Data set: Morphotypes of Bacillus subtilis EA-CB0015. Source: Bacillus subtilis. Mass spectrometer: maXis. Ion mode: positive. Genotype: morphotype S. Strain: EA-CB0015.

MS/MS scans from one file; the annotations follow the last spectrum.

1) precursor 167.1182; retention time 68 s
102.974	5
103.053	12
104.061	7
107.060	6	C6H7N2+ (C3H8O lost)
108.070	8
109.070	7
120.082	17	C8H10N+ (CH5NO lost)
121.076	11	C7H9N2+ (C2H6O lost)
122.082	23
123.092	16	C7H11N2+ (C2H4O lost)
134.082	10
135.092	13	C8H11N2+ (CH4O lost)
136.101	57
137.107	94	C8H13N2+ (CH2O lost)
138.108	21
147.086	8
149.107	100	C9H13N2+ (H2O lost)
150.111	9
2) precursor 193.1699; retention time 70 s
96.074	2
107.050	2
123.093	3
135.046	7
137.107	100	C8H13N2+ (C4H8 lost)
138.111	11
193.169	12	C12H21N2+ (precursor)
3) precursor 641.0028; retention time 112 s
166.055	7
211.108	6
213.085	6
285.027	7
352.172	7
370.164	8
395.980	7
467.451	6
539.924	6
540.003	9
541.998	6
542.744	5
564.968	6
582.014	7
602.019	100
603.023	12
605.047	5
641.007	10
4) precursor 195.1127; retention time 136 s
107.048	8	C7H7O+ (C3H8N2O lost)
133.055	7
135.043	29
135.093	25	C8H11N2+ (C2H4O2 lost)
136.100	63
137.048	9
137.093	9
137.108	11	C8H13N2+ (C2H2O2 lost)
138.078	9
139.087	10	C7H11N2O+ (C3H4O lost)
149.080	6
149.107	74	C9H13N2+ (CH2O2 lost)
150.113	48
151.121	15
174.974	10
176.121	7
177.104	18	C10H13N2O+ (H2O lost)
195.113	100	C10H15N2O2+ (precursor)
5) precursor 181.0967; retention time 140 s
96.084	6
96.975	6
106.066	6	C7H8N+ (C2H5NO2 lost)
109.078	9
110.085	10
121.080	12
122.085	38
123.090	9
131.974	11
135.092	100	C8H11N2+ (CH2O2 lost)
136.101	27
137.106	17	C8H13N2+ (CO2 lost)
151.088	9	C8H11N2O+ (CH2O lost)
163.084	15
163.130	7
165.983	7
177.152	6
181.096	40	C9H13N2O2+ (precursor)
6) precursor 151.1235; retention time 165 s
121.077	8	C7H9N2+ (C2H6 lost)
135.092	42	C8H11N2+ (CH4 lost)
136.100	100
137.103	11
151.122	43	C9H15N2+ (precursor)
7) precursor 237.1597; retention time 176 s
103.054	13	C8H7+
121.089	7
129.071	8	C10H9+
135.093	10	C8H11N2+
136.077	20	C8H10NO+
136.100	54
137.107	64	C8H13N2+
142.078	16
148.099	28
149.106	9
153.080	17
177.138	7	C11H17N2+ (C2H4O2 lost)
190.122	9	C12H16NO+ (CH5NO lost)
191.153	54	C12H19N2+ (CH2O2 lost)
192.157	7
198.128	16
224.134	11
237.159	100	C13H21N2O2+ (precursor)
8) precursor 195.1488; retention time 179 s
95.073	6
107.049	7	C7H7O+ (C4H12N2 lost)
123.094	7
131.061	6
132.069	7
134.096	6	C9H12N+ (C2H7NO lost)
135.043	8
135.091	8	C8H11N2+ (C3H8O lost)
136.097	8
137.070	6	C7H9N2O+ (C4H10 lost)
137.103	18
146.081	7
147.093	27	C9H11N2+ (C2H8O lost)
149.104	20
150.116	28
151.124	100	C9H15N2+ (C2H4O lost)
152.127	16
177.140	30	C11H17N2+ (H2O lost)
9) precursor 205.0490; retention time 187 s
103.054	55	C8H7+
104.059	10
105.033	10	C7H5O+
105.071	10	C8H9+ (C3O4 lost)
109.075	8
115.053	22	C9H7+ (C2H2O4 lost)
131.049	100	C9H7O+ (C2H2O3 lost)
135.093	9
136.099	9
137.109	13
143.050	9	C10H7O+ (CH2O3 lost)
159.045	95	C10H7O2+ (CH2O2 lost)
160.050	17
161.063	9
161.109	11
175.038	8	C10H7O3+ (CH2O lost)
187.039	71	C11H7O3+ (H2O lost)
205.049	17	C11H9O4+ (precursor)
10) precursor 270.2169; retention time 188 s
97.074	4
98.097	14	C6H12N+
109.082	4
110.088	3
111.091	12	C6H11N2+
122.096	8	C8H12N+
123.095	4
124.099	9
136.114	3
137.109	11	C8H13N2+
138.114	3
139.124	100	C8H15N2+
140.126	7
153.139	14	C9H17N2+
155.155	7	C9H19N2+
156.100	5
158.117	3
199.145	7	C10H19N2O2+ (C4H9N lost)
11) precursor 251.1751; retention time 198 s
108.081	2	C7H10N+
120.083	2	C8H10N+
121.092	2
135.093	2	C8H11N2+
136.076	12	C8H10NO+
136.100	34
137.077	2
137.107	30	C8H13N2+
148.099	24
149.107	8	C9H13N2+
153.078	8
165.064	2
177.135	2
194.104	2
195.109	2
205.170	32	C13H21N2+ (CH2O2 lost)
206.173	4
251.175	100	C14H23N2O2+ (precursor)
12) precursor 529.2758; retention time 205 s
137.108	5	C8H13N2+
139.126	10
141.101	7
155.118	16	C8H15N2O+
156.141	6
183.113	12	C9H15N2O2+
188.069	21
200.138	53
205.096	26
211.107	5	C10H15N2O3+
213.160	4	C11H21N2O2+
229.161	5	C16H21O+
256.144	5	C15H18N3O+
263.140	5	C14H19N2O3+
302.149	100
303.154	19
372.160	4
529.274	5	C26H37N6O6+ (precursor)
13) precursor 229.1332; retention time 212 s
107.050	11	C7H7O+
122.087	2
135.093	41	C8H11N2+ (C6H6O lost)
136.100	8
145.064	8	C10H9O+ (C4H8N2 lost)
146.064	3
172.076	3	C11H10NO+ (C3H7N lost)
173.081	3
174.116	4
175.114	2
187.126	2
188.125	3
198.089	2
200.094	2
213.101	6	C13H13N2O+ (CH4 lost)
214.112	6
227.121	3
229.134	100	C14H17N2O+ (precursor)
14) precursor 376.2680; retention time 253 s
95.087	20	C7H11+
96.085	5
106.051	100	C3H8NO3+
107.056	7
109.103	22	C8H13+
119.083	9
121.103	6	C9H13+
123.115	5
133.098	7
135.117	9	C10H15+
149.132	5	C11H17+
161.133	10	C12H17+
175.147	12	C13H19+
217.195	6	C16H25+
294.244	7	C18H32NO2+ (CH6O4 lost)
295.242	7
322.235	17
340.248	10	C19H34NO4+ (2 H2O lost)
15) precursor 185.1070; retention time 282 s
103.055	8	C8H7+ (C4H6N2 lost)
104.056	4
105.071	1	C8H9+ (C4H4N2 lost)
107.047	1
115.054	3	C9H7+ (C3H6N2 lost)
116.049	3	C8H6N+ (C4H7N lost)
117.070	7	C9H9+ (C3H4N2 lost)
118.065	2	C8H8N+ (C4H5N lost)
125.073	2
128.054	2
131.074	1
144.082	8	C10H10N+ (C2H3N lost)
155.062	1	C10H7N2+ (C2H6 lost)
169.077	4	C11H9N2+ (CH4 lost)
170.084	4
171.041	1
183.093	2
185.107	100	C12H13N2+ (precursor)
16) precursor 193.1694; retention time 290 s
96.081	2
107.050	9
122.082	5
135.047	10
135.092	15	C8H11N2+ (C4H10 lost)
136.100	78
137.108	100	C8H13N2+ (C4H8 lost)
138.110	8
147.095	6
149.107	11	C9H13N2+ (C3H8 lost)
150.117	6
151.124	3
153.105	3
161.113	3
178.145	3
193.170	64	C12H21N2+ (precursor)
17) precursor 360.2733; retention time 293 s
95.089	3
102.055	35	C4H8NO2+
106.051	2
107.086	5	C8H11+
109.101	7	C8H13+
120.065	100	C4H10NO3+
121.069	3
121.100	5	C9H13+
122.071	2
123.112	4
135.115	7
149.134	4
163.153	2
199.123	3
223.203	4
278.247	10	C18H32NO+ (CH6O4 lost)
297.263	5
324.252	18	C19H34NO3+ (2 H2O lost)
18) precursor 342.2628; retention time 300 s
95.088	15
98.110	6
99.077	5
106.051	100	C3H8NO3+
107.054	13
109.099	9
123.119	6
135.117	14	C10H15+
137.133	12	C10H17+
170.084	7
219.212	13	C16H27+
234.087	5
237.223	5	C16H29O+
254.027	5
258.210	5
278.254	7
324.253	15	C19H34NO3+ (H2O lost)
338.227	5
19) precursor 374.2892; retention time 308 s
95.086	3
97.104	4
102.056	36	C4H8NO2+
107.088	3
111.115	2
120.066	100	C4H10NO3+
121.072	2
121.101	4	C9H13+
123.118	2
135.116	5	C10H15+
149.131	4
177.166	3
237.227	2
292.262	6	C19H34NO+ (CH6O4 lost)
338.267	11	C20H36NO3+ (2 H2O lost)
339.274	3
356.283	3
20) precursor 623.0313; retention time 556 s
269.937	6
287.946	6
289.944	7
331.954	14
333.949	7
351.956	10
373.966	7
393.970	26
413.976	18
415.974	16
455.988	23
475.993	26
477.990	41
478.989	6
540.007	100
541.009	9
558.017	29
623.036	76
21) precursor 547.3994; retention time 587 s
95.051	6
138.057	6
144.987	6
193.013	100	C9H5O5+
194.015	21
211.025	15	C9H7O6+
235.093	6
287.126	6	C17H19O4+
287.244	6
297.126	6
302.042	5
305.137	54	C17H21O5+
305.211	7	C19H29O3+
306.137	7
319.162	6
326.173	6
544.327	7
545.393	6

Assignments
1 (167.1182): Likely formula C9H14N2O ([M+H]+, ion C9H15N2O+). Likely class: Diazines. Estimated probability 0.97.
Chance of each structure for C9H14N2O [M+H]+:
- 2-(3,5,6-trimethylpyrazin-2-yl)ethanol, Cc1nc(C)c(CCO)nc1C 18%
- something else 82%
2 (193.1699): The ion is C12H21N2+. Estimated probability 0.99.
3 (641.0028): Unknown.
4 (195.1127): Likely formula C10H14N2O2 ([M+H]+, ion C10H15N2O2+). Estimated probability 0.94.
5 (181.0967): The ion is C9H13N2O2+.
6 (151.1235): Likely formula C9H14N2 ([M+H]+, ion C9H15N2+). Likely class: Diazines.
Chance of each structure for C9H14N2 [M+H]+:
- 2-ethyl-3,5,6-trimethylpyrazine, CCc1nc(C)c(C)nc1C 15%
- 3,5-diethyl-2-methylpyrazine, CCc1cnc(C)c(CC)n1 7%
- Diethylmethyl pyrazine, CCc1ncc(C)nc1CC 6%
- 2,5-diethyl-3-methylpyrazine, CCc1cnc(CC)c(C)n1 4%
- something else 68%
7 (237.1597): Likely formula C13H20N2O2 ([M+H]+, ion C13H21N2O2+). Likely class: Carboxylic acids and derivatives. Estimated probability 0.99.
8 (195.1488): The ion is C11H19N2O+. Estimated probability 0.99.
9 (205.0490): Likely formula C11H8O4 ([M+H]+, ion C11H9O4+). Estimated probability 0.93.
10 (270.2169): Ion C14H28N3O2+; neutral C14H27N3O2, RDBE 3; structure open.
11 (251.1751): Likely formula C14H22N2O2 ([M+H]+, ion C14H23N2O2+). Likely class: Carboxylic acids and derivatives. Estimated probability 0.98.
12 (529.2758): Likely formula C26H36N6O6 ([M+H]+, ion C26H37N6O6+).
Chance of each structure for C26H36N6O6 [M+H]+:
- CCC(C)C(NC(=O)C(N)CC(N)=O)C(=O)N1CCCC1C(=O)NC(Cc1c[nH]c2ccccc12)C(=O)O (in silico) 14%
- CC(C)CC(NC(=O)C(N)CC(N)=O)C(=O)N1CCCC1C(=O)NC(Cc1c[nH]c2ccccc12)C(=O)O (in silico) 4%
- something else 82%
13 (229.1332): Likely formula C14H16N2O ([M+H]+, ion C14H17N2O+).
14 (376.2680): Likely formula C19H37NO6 ([M+H]+, ion C19H38NO6+).
Chance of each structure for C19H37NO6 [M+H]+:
- O=C(CCCCCCCC(O)CCCCCCCO)NC(CO)C(=O)O (in silico) 7%
- O=C(CCCCCCCCC(O)CCCCCCO)NC(CO)C(=O)O (in silico) 7%
- something else 86%
15 (185.1070): The ion is C12H13N2+.
16 (193.1694): Likely formula C12H20N2 ([M+H]+, ion C12H21N2+). Likely class: Diazines. Estimated probability 0.98.
Chance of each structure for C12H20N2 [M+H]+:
- Pyrazine, trimethyl(3-methylbutyl)-, Cc1nc(C)c(CCC(C)C)nc1C 49%
- 2,3,5-Trimethyl-6-(2-methylbutyl)pyrazine, CCC(C)Cc1nc(C)c(C)nc1C 15%
- something else 36%
17 (360.2733): Likely formula C19H37NO5 ([M+H]+, ion C19H38NO5+). Likely class: Carboxylic acids and derivatives. Estimated probability 0.93.
Chance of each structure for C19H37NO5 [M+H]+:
- CC(O)C(NC(=O)CCCCCCCCCCCCCCO)C(=O)O (in silico) 9%
- CCCCCCCCCCCCC(O)CC(=O)NC(C(=O)O)C(C)O (in silico) 5%
- 4-hydroxy-2-(3-hydroxypentadecanoylamino)butanoic acid, CCCCCCCCCCCCC(O)CC(=O)NC(CCO)C(=O)O (in silico) 3%
- something else 83%
18 (342.2628): The ion is C19H36NO4+. Likely class: Carboxylic acids and derivatives.
19 (374.2892): Likely formula C20H39NO5 ([M+H]+, ion C20H40NO5+). Likely class: Carboxylic acids and derivatives.
20 (623.0313): No confident match or formula.
21 (547.3994): Likely formula C33H54O6 ([M+H]+, ion C33H55O6+). Likely class: Benzene and substituted derivatives. Estimated probability 0.92.
Chance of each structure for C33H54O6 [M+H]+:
- Tris(2-ethylhexyl)trimellitate, CCCCC(CC)COC(=O)c1ccc(C(=O)OCC(CC)CCCC)c(C(=O)OCC(CC)CCCC)c1 30%
- trioctyl benzene-1,2,4-tricarboxylate, CCCCCCCCOC(=O)c1ccc(C(=O)OCCCCCCCC)c(C(=O)OCCCCCCCC)c1 30%
- something else 40%
